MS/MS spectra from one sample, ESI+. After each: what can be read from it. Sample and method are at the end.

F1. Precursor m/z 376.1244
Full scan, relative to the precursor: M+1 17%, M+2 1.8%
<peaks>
  165.055 <100> "C9H9O3+"
  183.065 <34> "C9H11O4+ (loss of C6H11NO6)"
  166.058 <9>
  137.060 <4> "C8H9O2+"
</peaks>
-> Likely formula C15H18O10 ([M+NH4]+, ion C15H22NO10+). Class: Organooxygen compounds. Confidence 1.00. RT = 4.1 min Collision energy 35.
Structure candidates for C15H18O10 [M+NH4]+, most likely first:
O=C(O)CCc1cc(O)cc(OC2OC(C(=O)O)C(O)C(O)C2O)c1, p=8%
O=C(CCc1cc(O)cc(O)c1)OC1OC(C(=O)O)C(O)C(O)C1O (in silico), p=3%
none of these, p=89%

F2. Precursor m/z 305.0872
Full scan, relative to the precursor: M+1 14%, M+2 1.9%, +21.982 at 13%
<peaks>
  129.055 <100> "C6H9O3+ (loss of C6H8O6)"
  141.018 <10> "C6H5O4+ (loss of C6H12O5)"
  130.058 <6>
  85.029 <5> "C4H5O2+"
  101.060 <4> "C5H9O2+"
  113.023 <4> "C5H5O3+ (loss of C7H12O6)"
</peaks>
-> Likely formula C12H16O9 ([M+H]+, ion C12H17O9+). Class: Organooxygen compounds. Confidence 0.96. RT = 4.2 min Collision energy 35.
Structure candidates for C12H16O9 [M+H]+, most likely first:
CC1=C(OC2OC(C(=O)O)C(O)C(O)C2O)C(=O)C(C)O1 (in silico), p=16%
none of these, p=84%

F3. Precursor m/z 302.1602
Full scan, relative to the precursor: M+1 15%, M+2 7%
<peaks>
  85.028 <100> "C4H5O2+"
  302.160 <94> "precursor"
  113.060 <72> "C6H9O2+ (loss of C8H15NO4)"
  197.081 <66> "C10H13O4+ (loss of C4H11NO2)"
  60.081 <35> "C3H10N+"
  225.076 <29> "C11H13O5+ (loss of C3H11NO)"
  243.087 <28> "C11H15O6+ (loss of C3H9N)"
  141.055 <16> "C7H9O3+ (loss of C7H15NO3)"
  71.049 <13> "C4H7O+"
  144.102 <7> "C7H14NO2+ (loss of C7H10O4)"
  123.044 <7> "C7H7O2+ (loss of C7H17NO4)"
  198.085 <6>
  159.066 <6> "C7H11O4+ (loss of C7H13NO2)"
</peaks>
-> [M+H]+ of CAR 7:2;O2, C14H23NO6 (rule-based lipid annotation). RT = 4.1 min Collision energy 35.

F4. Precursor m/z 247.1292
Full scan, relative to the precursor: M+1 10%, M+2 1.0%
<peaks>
  86.097 <100> "C5H12N+ (loss of C5H7NO5)"
  201.124 <52> "C9H17N2O3+ (loss of CH2O2)"
  132.102 <49> "C6H14NO2+ (loss of C4H5NO3)"
  70.029 <34> "C3H4NO+ (loss of C7H15NO4)"
  74.024 <15> "C2H4NO2+ (loss of C8H15NO3)"
  155.118 <11> "C8H15N2O+ (loss of C2H4O4)"
  202.127 <7>
  88.039 <7> "C3H6NO2+ (loss of C7H13NO3)"
  87.100 <6>
  247.129 <5> "precursor"
</peaks>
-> Likely formula C10H18N2O5 ([M+H]+, ion C10H19N2O5+). Confidence 0.99. RT = 4.1 min Collision energy 35.
Structure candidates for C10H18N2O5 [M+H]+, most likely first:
beta-Aspartylleucine, CC(C)CC(NC(=O)CC(N)C(=O)O)C(=O)O, p=43%
Asp-Ile, CCC(C)C(NC(=O)C(N)CC(=O)O)C(=O)O, p=3%
none of these, p=54%

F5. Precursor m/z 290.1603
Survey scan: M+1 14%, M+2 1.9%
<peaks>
  85.029 <100> "C4H5O2+"
  290.160 <73> "precursor"
  213.076 <47> "C10H13O5+ (loss of C3H11NO)"
  129.055 <40> "C6H9O3+ (loss of C7H15NO3)"
  101.060 <34> "C5H9O2+ (loss of C8H15NO4)"
  231.087 <28> "C10H15O6+ (loss of C3H9N)"
  60.081 <26> "C3H10N+"
  94.032 <10>
  185.081 <7> "C9H13O4+ (loss of C4H11NO2)"
  77.006 <7>
  144.102 <6> "C7H14NO2+ (loss of C6H10O4)"
  86.032 <5>
  170.028 <5>
  122.027 <4>
  214.079 <4>
</peaks>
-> [M+H]+ of CAR 6:1;O2, C13H23NO6 (rule-based lipid annotation). RT = 4.1 min Collision energy 35.

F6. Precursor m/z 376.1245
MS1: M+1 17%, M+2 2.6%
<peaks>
  165.055 <100> "C9H9O3+"
  183.065 <34> "C9H11O4+ (loss of C6H11NO6)"
  201.124 <10>
  166.058 <9>
  86.097 <6>
  184.069 <4>
</peaks>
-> Ion formula C15H22NO10+; adduct and structure open. Class: Organooxygen compounds. Confidence 1.00. RT = 4.2 min Collision energy 35.

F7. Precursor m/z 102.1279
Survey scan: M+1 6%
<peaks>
  102.128 <100> "precursor"
  74.097 <3> "C4H12N+ (loss of C2H4)"
  61.040 <1>
  58.065 <1> "C3H8N+ (loss of C3H8)"
</peaks>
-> Likely formula C6H15N ([M+H]+, ion C6H16N+). Class: Organonitrogen compounds. Confidence 0.94. RT = 4.1 min Collision energy 35.
Structure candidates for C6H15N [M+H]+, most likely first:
Triethylamine, CCN(CC)CC, p=53%
none of these, p=47%

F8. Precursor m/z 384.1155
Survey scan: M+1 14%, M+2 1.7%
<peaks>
  252.073 <100> "C9H10N5O4+ (*n1cnc2c(NC(CC(=O)O)C(=O)O)ncnc21)"
  253.077 <10>
  234.063 <7> "C9H8N5O3+ (loss of C5H10O5)"
  206.067 <6> "C8H8N5O2+ (loss of C6H10O6)"
</peaks>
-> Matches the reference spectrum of S-N6-succinyladenosine. Formula C14H17N5O8, ion [M+H]+, structure C(CC(=O)O)(Nc1ncnc2c1ncn2C1OC(CO)C(O)C1O)C(=O)O. (Purine nucleosides). RT = 4.1 min Collision energy 35.

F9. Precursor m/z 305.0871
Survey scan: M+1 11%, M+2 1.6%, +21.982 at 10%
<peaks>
  129.055 <100> "C6H9O3+ (loss of C6H8O6)"
  141.018 <11> "C6H5O4+ (loss of C6H12O5)"
  130.058 <6>
  113.023 <4> "C5H5O3+ (loss of C7H12O6)"
</peaks>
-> Likely formula C12H16O9 ([M+H]+, ion C12H17O9+). Class: Organooxygen compounds. Confidence 0.96. RT = 4.1 min Collision energy 35.
Structure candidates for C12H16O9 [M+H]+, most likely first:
CC1=C(OC2OC(C(=O)O)C(O)C(O)C2O)C(=O)C(C)O1 (in silico), p=16%
none of these, p=84%

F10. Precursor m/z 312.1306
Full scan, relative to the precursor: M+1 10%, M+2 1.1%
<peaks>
  180.088 <100> "C7H10N5O+ (loss of C5H8O4)"
  181.092 <8>
</peaks>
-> Likely formula C12H17N5O5 ([M+H]+, ion C12H18N5O5+). Class: Purine nucleosides. Confidence 0.75. RT = 4.1 min Collision energy 35.
Structure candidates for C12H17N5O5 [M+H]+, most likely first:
N2,N2-Dimethylguanosine, CN(C)c1nc2c(ncn2C2OC(CO)C(O)C2O)c(=O)[nH]1, p=17%
none of these, p=83%

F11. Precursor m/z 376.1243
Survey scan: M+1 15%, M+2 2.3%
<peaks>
  165.055 <100> "C9H9O3+"
  183.065 <33> "C9H11O4+ (loss of C6H11NO6)"
  166.058 <10>
</peaks>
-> Likely formula C15H18O10 ([M+NH4]+, ion C15H22NO10+). Class: Organooxygen compounds. Confidence 1.00. RT = 4.1 min Collision energy 35.
Structure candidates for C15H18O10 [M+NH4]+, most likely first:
O=C(O)CCc1cc(O)cc(OC2OC(C(=O)O)C(O)C(O)C2O)c1, p=8%
O=C(CCc1cc(O)cc(O)c1)OC1OC(C(=O)O)C(O)C(O)C1O (in silico), p=3%
none of these, p=89%

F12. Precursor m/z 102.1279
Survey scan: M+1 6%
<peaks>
  102.128 <100> "precursor"
  74.097 <2> "C4H12N+ (loss of C2H4)"
  61.040 <1>
  58.065 <1> "C3H8N+ (loss of C3H8)"
</peaks>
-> Likely formula C6H15N ([M+H]+, ion C6H16N+). Class: Organonitrogen compounds. Confidence 0.94. RT = 4.1 min Collision energy 35.
Structure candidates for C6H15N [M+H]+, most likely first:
Triethylamine, CCN(CC)CC, p=53%
none of these, p=47%

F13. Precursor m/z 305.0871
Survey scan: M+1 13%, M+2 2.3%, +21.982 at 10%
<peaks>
  129.055 <100> "C6H9O3+ (loss of C6H8O6)"
  141.018 <11> "C6H5O4+ (loss of C6H12O5)"
  130.058 <6>
  85.028 <5> "C4H5O2+"
</peaks>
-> Likely formula C12H16O9 ([M+H]+, ion C12H17O9+). Class: Organooxygen compounds. Confidence 0.96. RT = 4.1 min Collision energy 35.
Structure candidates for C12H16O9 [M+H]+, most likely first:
CC1=C(OC2OC(C(=O)O)C(O)C(O)C2O)C(=O)C(C)O1 (in silico), p=16%
none of these, p=84%

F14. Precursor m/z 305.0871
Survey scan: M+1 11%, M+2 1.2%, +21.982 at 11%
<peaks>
  129.055 <100> "C6H9O3+ (loss of C6H8O6)"
  141.018 <9> "C6H5O4+ (loss of C6H12O5)"
  130.058 <7>
  101.060 <4> "C5H9O2+"
  85.029 <4> "C4H5O2+"
</peaks>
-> Likely formula C12H16O9 ([M+H]+, ion C12H17O9+). Class: Organooxygen compounds. Confidence 0.96. RT = 4.1 min Collision energy 35.
Structure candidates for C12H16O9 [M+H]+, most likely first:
CC1=C(OC2OC(C(=O)O)C(O)C(O)C2O)C(=O)C(C)O1 (in silico), p=16%
none of these, p=84%

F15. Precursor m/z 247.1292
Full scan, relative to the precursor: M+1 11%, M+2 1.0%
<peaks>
  86.097 <100> "C5H12N+ (loss of C5H7NO5)"
  201.124 <58> "C9H17N2O3+ (loss of CH2O2)"
  132.102 <53> "C6H14NO2+ (loss of C4H5NO3)"
  70.029 <36> "C3H4NO+ (loss of C7H15NO4)"
  74.024 <19> "C2H4NO2+ (loss of C8H15NO3)"
  155.118 <10> "C8H15N2O+ (loss of C2H4O4)"
  88.039 <8> "C3H6NO2+ (loss of C7H13NO3)"
  202.128 <7>
  87.100 <5>
  247.129 <5> "precursor"
</peaks>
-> Likely formula C10H18N2O5 ([M+H]+, ion C10H19N2O5+). Confidence 0.99. RT = 4.1 min Collision energy 35.
Structure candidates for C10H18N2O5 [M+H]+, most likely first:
beta-Aspartylleucine, CC(C)CC(NC(=O)CC(N)C(=O)O)C(=O)O, p=43%
Asp-Ile, CCC(C)C(NC(=O)C(N)CC(=O)O)C(=O)O, p=3%
none of these, p=54%

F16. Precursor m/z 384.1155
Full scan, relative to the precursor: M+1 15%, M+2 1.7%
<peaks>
  252.073 <100> "C9H10N5O4+ (*n1cnc2c(NC(CC(=O)O)C(=O)O)ncnc21)"
  253.077 <11>
  234.063 <6> "C9H8N5O3+ (loss of C5H10O5)"
  206.068 <4> "C8H8N5O2+ (loss of C6H10O6)"
</peaks>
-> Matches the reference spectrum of S-N6-succinyladenosine. Formula C14H17N5O8, ion [M+H]+, structure O=C(O)CC(Nc1ncnc2c1ncn2C1OC(CO)C(O)C1O)C(=O)O. Belongs to Nucleosides, nucleotides, and analogues > Purine nucleosides. RT = 4.1 min Collision energy 35.

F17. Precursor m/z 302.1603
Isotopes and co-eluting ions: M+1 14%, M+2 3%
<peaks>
  85.029 <100> "C4H5O2+"
  302.160 <96> "precursor"
  197.081 <69> "C10H13O4+ (loss of C4H11NO2)"
  113.060 <69> "C6H9O2+ (loss of C8H15NO4)"
  60.081 <33> "C3H10N+"
  225.076 <33> "C11H13O5+ (loss of C3H11NO)"
  243.087 <29> "C11H15O6+ (loss of C3H9N)"
  141.055 <19> "C7H9O3+ (loss of C7H15NO3)"
  71.049 <14> "C4H7O+"
  198.085 <9>
  144.102 <7> "C7H14NO2+ (loss of C7H10O4)"
  123.044 <7> "C7H7O2+ (loss of C7H17NO4)"
  159.066 <6> "C7H11O4+ (loss of C7H13NO2)"
  226.079 <5>
</peaks>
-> CAR 7:2;O2, C14H23NO6, [M+H]+; acylcarnitine by its class-specific fragments. RT = 4.1 min Collision energy 35.

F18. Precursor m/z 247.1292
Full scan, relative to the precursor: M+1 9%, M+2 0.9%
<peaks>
  86.097 <100> "C5H12N+ (loss of C5H7NO5)"
  201.124 <54> "C9H17N2O3+ (loss of CH2O2)"
  132.102 <50> "C6H14NO2+ (loss of C4H5NO3)"
  70.029 <36> "C3H4NO+ (loss of C7H15NO4)"
  74.024 <18> "C2H4NO2+ (loss of C8H15NO3)"
  155.118 <10> "C8H15N2O+ (loss of C2H4O4)"
  247.129 <7> "precursor"
  88.039 <7> "C3H6NO2+ (loss of C7H13NO3)"
  87.100 <5>
  202.127 <5>
</peaks>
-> Likely formula C10H18N2O5 ([M+H]+, ion C10H19N2O5+). Confidence 0.99. RT = 4.1 min Collision energy 35.
Structure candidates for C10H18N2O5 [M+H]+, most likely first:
beta-Aspartylleucine, CC(C)CC(NC(=O)CC(N)C(=O)O)C(=O)O, p=43%
Asp-Ile, CCC(C)C(NC(=O)C(N)CC(=O)O)C(=O)O, p=3%
none of these, p=54%

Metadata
Acquired on: Thermo Orbitrap Exploris 480
Study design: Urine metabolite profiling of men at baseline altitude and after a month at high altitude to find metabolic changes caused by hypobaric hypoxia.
Run type: pooled QC
This injection: chromatography: Reversed phase; ACQUITY UPLC HSS C18 (100 x 2.1mm,1.8um); material: Urine; sample source: Solvent Mixture
Data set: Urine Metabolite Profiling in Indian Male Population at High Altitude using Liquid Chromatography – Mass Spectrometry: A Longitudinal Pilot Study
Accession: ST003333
